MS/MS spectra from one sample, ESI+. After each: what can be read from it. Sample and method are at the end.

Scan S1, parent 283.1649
large:
72.081 [C4H10N+]; 153.055 [C8H9O3+]; 89.107 [C4H13N2+]; 266.138 [C14H20NO4+ (loss of NH3)]
medium:
283.165 [C14H23N2O4+ precursor]
small:
265.154 [C14H21N2O3+ (loss of H2O)]; 265.107; 126.091 [C7H12NO+]; 195.065 [C10H11O4+ (loss of C4H12N2)]; 114.091; 138.031; 194.081; 70.065; 84.081; 248.127
Result: Likely formula C14H22N2O4 ([M+H]+, ion C14H23N2O4+). Class: Phenols. Estimated probability 1.00. Retention 7.3 min.

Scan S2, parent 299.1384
large:
253.133 [C16H17N2O+ (loss of CH2O2)]; 299.138 [C17H19N2O3+ precursor]; 191.085 [C15H11+]; 219.081 [C16H11O+ (loss of CH8N2O2)]
medium:
236.107 [C16H14NO+ (loss of CH5NO2)]; 282.112 [C17H16NO3+ (loss of NH3)]; 254.117 [C16H16NO2+ (loss of CH3NO)]; 240.102 [C15H14NO2+ (loss of C2H5NO)]; 238.123 [C16H16NO+ (loss of CH3NO2)]; 167.086 [C13H11+]
small:
195.080 [C14H11O+]; 178.078; 193.102 [C15H13+]; 86.097 [C5H12N+]; 203.085 [C16H11+ (loss of CH8N2O3)]; 84.081 [C5H10N+]; 70.065 [C4H8N+]; 221.097
Result: Likely formula C17H18N2O3 ([M+H]+, ion C17H19N2O3+). Class: Carboxylic acids and derivatives. Estimated probability 0.97. Retention 7.5 min.

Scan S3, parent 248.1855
large:
230.175 [C12H24NO3+ (loss of H2O)]; 248.186 [C12H26NO4+ precursor]; 150.055
medium:
212.164 [C12H22NO2+ (loss of 2 H2O)]; 168.175 [C11H22N+ (loss of CH4O4)]; 95.085 [C7H11+]; 170.154 [C10H20NO+ (loss of C2H6O3)]; 81.070 [C6H9+]; 135.117 [C10H15+]; 194.154 [C12H20NO+ (loss of 3 H2O)]; 93.070 [C7H9+]; 150.077; 204.102; 79.054 [C6H7+]; 109.101 [C8H13+]
small:
86.097 [C5H12N+]; 186.186 [C11H24NO+ (loss of CH2O3)]; 84.081 [C5H10N+]
Result: Likely formula C12H25NO4 ([M+H]+, ion C12H26NO4+). Estimated probability 0.97. Retention 7.4 min.

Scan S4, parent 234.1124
large:
163.039 [C9H7O3+ (loss of C4H9N)]; 121.065 [C8H9O+]; 234.112 [C13H16NO3+ precursor]
medium:
114.091 [C6H12NO+]
small:
97.065 [C6H9O+]; 136.076 [C8H10NO+ (loss of C5H6O2)]; 190.086 [C11H12NO2+ (loss of C2H4O)]; 145.028 [C9H5O2+ (loss of C4H11NO)]; 84.081 [C5H10N+]; 190.123 [C12H16NO+ (loss of CO2)]; 93.070 [C7H9+]; 99.080 [C6H11O+]; 107.049 [C7H7O+]; 206.117 [C12H16NO2+ (loss of CO)]; 81.070 [C6H9+]; 72.081 [C4H10N+]; 135.044 [C8H7O2+ (loss of C5H9NO)]; 91.054 [C7H7+]
Result: Composition C13H16NO3+; not identified further. Estimated probability 0.96. Retention 7.4 min.

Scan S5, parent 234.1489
large:
121.065 [C8H9O+]; 163.039; 234.149 [C14H20NO2+ precursor]
medium:
114.091 [C6H12NO+]; 136.076 [C8H10NO+ (loss of C6H10O)]
small:
97.065 [C6H9O+]; 145.028; 99.080 [C6H11O+]; 190.086 [C11H12NO2+ (loss of C3H8)]; 93.070 [C7H9+]; 107.049 [C7H7O+]; 81.070 [C6H9+]; 84.081 [C5H10N+]; 190.123 [C12H16NO+ (loss of C2H4O)]; 91.054 [C7H7+]; 206.117 [C12H16NO2+ (loss of C2H4)]; 135.044 [C8H7O2+ (loss of C6H13N)]; 72.081
Result: Composition C14H20NO2+; not identified further. Estimated probability 1.00. Retention 7.4 min.

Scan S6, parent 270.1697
large:
208.133 [C12H18NO2+ (loss of C2H6O2)]; 137.060 [C8H9O2+]; 234.149 [C14H20NO2+ (loss of 2 H2O)]; 190.123 [C12H16NO+ (loss of C2H8O3)]; 121.065 [C8H9O+]; 270.170 [C14H24NO4+ precursor]
medium:
72.081 [C4H10N+]; 192.138 [C12H18NO+ (loss of C2H6O3)]; 136.076 [C8H10NO+]; 252.159 [C14H22NO3+ (loss of H2O)]; 91.054 [C7H7+]; 119.049 [C8H7O+]; 81.070 [C6H9+]
small:
107.049 [C7H7O+]; 70.065 [C4H8N+]; 145.065 [C10H9O+]; 148.075 [C9H10NO+]; 84.081 [C5H10N+]
Result: Likely formula C14H23NO4 ([M+H]+, ion C14H24NO4+). Estimated probability 0.98. Retention 7.5 min.

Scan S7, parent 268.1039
large:
136.062 [C5H6N5+]
medium:
268.104 [C10H14N5O4+ precursor]; 206.118
small:
112.076; 70.065; 121.065; 250.145; 140.071; 96.995; 74.060; 177.078
Result: Ion formula probably C10H14N5O4+. Estimated probability 0.83. Retention 7.2 min.
Possible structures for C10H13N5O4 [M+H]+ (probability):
  2-(hydroxymethyl)-5-(2-imino-1H-purin-9-yl)oxolane-3,4-diol, N=c1nc2c(c[nH]1)ncn2C1OC(CO)C(O)C1O 0.11
  Adenosine, Nc1ncnc2c1ncn2C1OC(CO)C(O)C1O 0.07
  2-(6-aminopurin-9-yl)-5-methoxyoxolane-3,4-diol, COC1OC(n2cnc3c(N)ncnc32)C(O)C1O 0.05
  something else 0.77

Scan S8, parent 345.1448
large:
282.112 [C17H16NO3+ (loss of CH5NO2)]; 328.117 [C18H18NO5+ (loss of NH3)]; 299.138 [C17H19N2O3+ (loss of CH2O2)]; 236.107 [C16H14NO+]; 240.102 [C15H14NO2+]; 265.086 [C17H13O3+ (loss of CH8N2O2)]; 254.117 [C16H16NO2+ (loss of C2H5NO3)]; 238.123 [C16H16NO+]; 300.122 [C17H18NO4+ (loss of CH3NO)]; 219.081 [C16H11O+]; 253.133 [C16H17N2O+ (loss of C2H4O4)]; 345.146 [C18H21N2O5+ precursor]
medium:
195.080 [C14H11O+]; 221.096 [C16H13O+]; 191.085 [C15H11+]; 167.086 [C13H11+]; 223.075 [C15H11O2+]; 269.080 [C16H13O4+ (loss of C2H8N2O)]
Result: Likely formula C18H20N2O5 ([M+H]+, ion C18H21N2O5+). Class: Carboxylic acids and derivatives. Estimated probability 0.99. Retention 7.3 min.
Possible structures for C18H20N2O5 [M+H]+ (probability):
  NC(Cc1cccc(-c2cc(CC(N)C(=O)O)ccc2O)c1)C(=O)O (in silico) 0.09
  NC(Cc1ccccc1-c1cc(O)ccc1CC(N)C(=O)O)C(=O)O 0.04
  NC(Cc1ccc(-c2cc(CC(N)C(=O)O)ccc2O)cc1)C(=O)O (in silico) 0.03
  something else 0.84

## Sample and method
Species: Solanum lycopersicum
Acquired on: Q Exactive
Study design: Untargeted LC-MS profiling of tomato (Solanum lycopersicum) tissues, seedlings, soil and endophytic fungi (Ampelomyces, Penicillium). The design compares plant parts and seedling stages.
Sample: extract: methanol-water (1:1); method: Scherzo column, positive ESI, Q Exactive; material: Leaves
Data set: Tomato Endophyte Positive Mode
Keywords: Tomato, Endophyte
